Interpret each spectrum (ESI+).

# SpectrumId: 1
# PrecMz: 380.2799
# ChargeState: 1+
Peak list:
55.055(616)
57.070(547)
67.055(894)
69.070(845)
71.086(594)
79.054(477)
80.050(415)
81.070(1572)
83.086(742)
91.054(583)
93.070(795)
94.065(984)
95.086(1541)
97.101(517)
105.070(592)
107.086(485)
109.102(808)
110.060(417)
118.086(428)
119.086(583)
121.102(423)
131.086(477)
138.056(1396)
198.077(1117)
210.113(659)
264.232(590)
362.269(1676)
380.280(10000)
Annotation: The ion is C22H38NO4+. RT = 352 s.
Annotated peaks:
m/z 55.055 C4H7+
m/z 57.070 C4H9+
m/z 67.055 C5H7+
m/z 69.070 C5H9+
m/z 71.086 C5H11+
m/z 79.054 C6H7+
m/z 80.050 C5H6N+
m/z 81.070 C6H9+
m/z 83.086 C6H11+
m/z 91.054 C7H7+
m/z 93.070 C7H9+
m/z 94.065 C6H8N+
m/z 95.086 C7H11+
m/z 97.101 C7H13+
m/z 105.070 C8H9+
m/z 107.086 C8H11+
m/z 109.102 C8H13+
m/z 110.060 C6H8NO+
m/z 118.086 C5H12NO2+
m/z 119.086 C9H11+
m/z 121.102 C9H13+
m/z 131.086 C10H11+
m/z 138.056 C7H8NO2+
m/z 198.077 C9H12NO4+
m/z 210.113 C11H16NO3+
m/z 264.232 C17H30NO+
m/z 362.269 C22H36NO3+ loss of H2O
m/z 380.280 precursor

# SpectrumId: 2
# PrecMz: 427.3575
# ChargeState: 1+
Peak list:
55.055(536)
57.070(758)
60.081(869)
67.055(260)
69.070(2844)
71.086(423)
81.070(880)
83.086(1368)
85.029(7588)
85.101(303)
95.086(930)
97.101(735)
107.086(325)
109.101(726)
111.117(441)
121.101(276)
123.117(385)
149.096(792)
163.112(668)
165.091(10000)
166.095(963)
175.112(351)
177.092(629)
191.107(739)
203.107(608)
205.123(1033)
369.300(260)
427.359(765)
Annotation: Best ion formula, uncertain: C29H47O2+. RT = 351 s.
Annotated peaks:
m/z 55.055 C4H7+
m/z 57.070 C4H9+
m/z 69.070 C5H9+
m/z 71.086 C5H11+
m/z 81.070 C6H9+
m/z 83.086 C6H11+
m/z 85.029 C4H5O2+
m/z 95.086 C7H11+
m/z 97.101 C7H13+
m/z 109.101 C8H13+
m/z 111.117 C8H15+
m/z 149.096 C10H13O+
m/z 163.112 C11H15O+
m/z 165.091 C10H13O2+
m/z 177.092 C11H13O2+
m/z 191.107 C12H15O2+
m/z 203.107 C13H15O2+
m/z 205.123 C13H17O2+
m/z 427.359 precursor

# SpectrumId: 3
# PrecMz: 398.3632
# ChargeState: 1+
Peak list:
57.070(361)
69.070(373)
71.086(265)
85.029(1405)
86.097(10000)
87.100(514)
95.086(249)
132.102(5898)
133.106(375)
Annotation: Level 2: C24H47NO3 | [M+H]+ | CCCCCCCCCCCCCCCCCC(=O)NC(CC(C)C)C(=O)O The spectrum does not place double bonds or branches. RT = 354 s.
Annotated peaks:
m/z 86.097 C5H12N+
m/z 95.086 C7H11+
m/z 132.102 C6H14NO2+

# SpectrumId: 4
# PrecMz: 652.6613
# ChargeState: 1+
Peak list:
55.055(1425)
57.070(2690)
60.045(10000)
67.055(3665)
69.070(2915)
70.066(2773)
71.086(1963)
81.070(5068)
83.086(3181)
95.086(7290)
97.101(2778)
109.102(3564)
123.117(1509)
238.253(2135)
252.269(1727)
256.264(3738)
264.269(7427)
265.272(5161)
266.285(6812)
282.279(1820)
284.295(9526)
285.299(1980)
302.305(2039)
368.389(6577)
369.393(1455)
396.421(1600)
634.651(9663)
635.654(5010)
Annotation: Ion C42H86NO3+, likely [M+H]+ of C42H85NO3; structure open. RT = 352 s.
Annotated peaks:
m/z 55.055 C4H7+
m/z 57.070 C4H9+
m/z 60.045 C2H6NO+
m/z 67.055 C5H7+
m/z 69.070 C5H9+
m/z 70.066 C4H8N+
m/z 71.086 C5H11+
m/z 81.070 C6H9+
m/z 83.086 C6H11+
m/z 95.086 C7H11+
m/z 97.101 C7H13+
m/z 109.102 C8H13+
m/z 123.117 C9H15+
m/z 238.253 C16H32N+
m/z 252.269 C17H34N+
m/z 256.264 C16H34NO+
m/z 264.269 C18H34N+
m/z 266.285 C18H36N+
m/z 282.279 C18H36NO+
m/z 284.295 C18H38NO+
m/z 302.305 C18H40NO2+
m/z 368.389 C24H50NO+
m/z 396.421 C26H54NO+
m/z 634.651 C42H84NO2+ loss of H2O

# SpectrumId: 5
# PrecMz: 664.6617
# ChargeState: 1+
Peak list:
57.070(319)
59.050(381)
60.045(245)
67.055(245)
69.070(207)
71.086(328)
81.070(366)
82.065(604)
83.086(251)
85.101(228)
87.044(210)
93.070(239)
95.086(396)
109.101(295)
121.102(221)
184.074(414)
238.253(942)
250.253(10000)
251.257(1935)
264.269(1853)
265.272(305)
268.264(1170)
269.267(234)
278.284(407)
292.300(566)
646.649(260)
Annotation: Ion C43H86NO3+, likely [M+H]+ of C43H85NO3; structure open. RT = 357 s.
Annotated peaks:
m/z 82.065 C5H8N+
m/z 238.253 C16H32N+
m/z 250.253 C17H32N+
m/z 264.269 C18H34N+
m/z 268.264 C17H34NO+
m/z 278.284 C19H36N+
m/z 292.300 C20H38N+

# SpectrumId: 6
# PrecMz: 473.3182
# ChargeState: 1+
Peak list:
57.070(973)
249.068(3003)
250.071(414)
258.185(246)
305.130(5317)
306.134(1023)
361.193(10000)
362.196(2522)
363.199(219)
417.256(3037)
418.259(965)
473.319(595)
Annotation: Ion C29H46O3P+, likely [M+H]+ of C29H45O3P; structure open. RT = 357 s.
Chance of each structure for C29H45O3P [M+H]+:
CC(C)(C)c1ccc(OP(C)(=O)Oc2ccc(C(C)(C)C)cc2C(C)(C)C)c(C(C)(C)C)c1 (0.25)
bis(2,4-ditert-butylphenyl) methyl phosphite, COP(Oc1ccc(C(C)(C)C)cc1C(C)(C)C)Oc1ccc(C(C)(C)C)cc1C(C)(C)C (0.14)
Cc1cc(C(C)(C)C)c(OP(O)Oc2ccc(C(C)(C)C)cc2C(C)(C)C)c(C(C)(C)C)c1 (0.11)
other (0.50)
Annotated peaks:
m/z 57.070 C4H9+
m/z 249.068 C13H14O3P+
m/z 305.130 C17H22O3P+
m/z 361.193 C21H30O3P+
m/z 417.256 C25H38O3P+ loss of C4H8
m/z 473.319 precursor

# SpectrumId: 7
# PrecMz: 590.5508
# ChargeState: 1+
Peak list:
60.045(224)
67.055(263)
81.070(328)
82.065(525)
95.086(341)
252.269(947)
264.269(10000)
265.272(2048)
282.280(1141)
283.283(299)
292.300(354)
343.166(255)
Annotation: [M+H]+ of Cer 18:1;O2/20:2, C38H71NO3 (rule-based lipid annotation). Double-bond positions are not determined. RT = 357 s.
Annotated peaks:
m/z 82.065 C5H8N+
m/z 252.269 C17H34N+
m/z 264.269 C18H34N+
m/z 282.280 C18H36NO+

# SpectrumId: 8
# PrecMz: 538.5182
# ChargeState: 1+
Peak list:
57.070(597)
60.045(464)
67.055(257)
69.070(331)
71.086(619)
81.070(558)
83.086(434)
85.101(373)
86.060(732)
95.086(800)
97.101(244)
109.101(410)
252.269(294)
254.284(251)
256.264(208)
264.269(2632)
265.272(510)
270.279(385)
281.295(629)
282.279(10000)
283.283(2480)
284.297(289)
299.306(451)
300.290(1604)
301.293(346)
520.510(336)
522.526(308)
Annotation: The ion is C34H68NO3+. RT = 350 s.
Annotated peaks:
m/z 57.070 C4H9+
m/z 60.045 C2H6NO+
m/z 71.086 C5H11+
m/z 81.070 C6H9+
m/z 83.086 C6H11+
m/z 86.060 C4H8NO+
m/z 95.086 C7H11+
m/z 109.101 C8H13+
m/z 264.269 C18H34N+
m/z 282.279 C18H36NO+
m/z 300.290 C18H38NO2+

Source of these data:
Organism: Mus musculus
MS platform: Q-Exactive
Study design: Apoe knockout mice were fed a high fat high cholesterol or regular chow diet and exposed to intermittent hypoxia and hypercapnia or room air for 10 weeks. Fecal metabolomes were profiled longitudinally by LC-MS/MS to see how diet and gas exposure change the gut metabolome.
Sample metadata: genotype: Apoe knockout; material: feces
Title: ApoEKO IHC mousegut
Accession: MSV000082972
